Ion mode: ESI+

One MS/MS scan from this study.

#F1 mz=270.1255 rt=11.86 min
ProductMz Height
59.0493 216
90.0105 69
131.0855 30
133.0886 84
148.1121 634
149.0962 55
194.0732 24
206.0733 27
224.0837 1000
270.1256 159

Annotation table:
F1 (270.1255): [M+H]+ of C14H20ClNO2: Acetochlor, CCOCN(C(=O)CCl)c1c(C)cccc1CC. Likely class: Benzene and substituted derivatives. (p = 1.00).
Possible structures for C14H20ClNO2 [M+H]+ (probability): Acetochlor, CCOCN(C(=O)CCl)c1c(C)cccc1CC (1.00); something else (0.00)
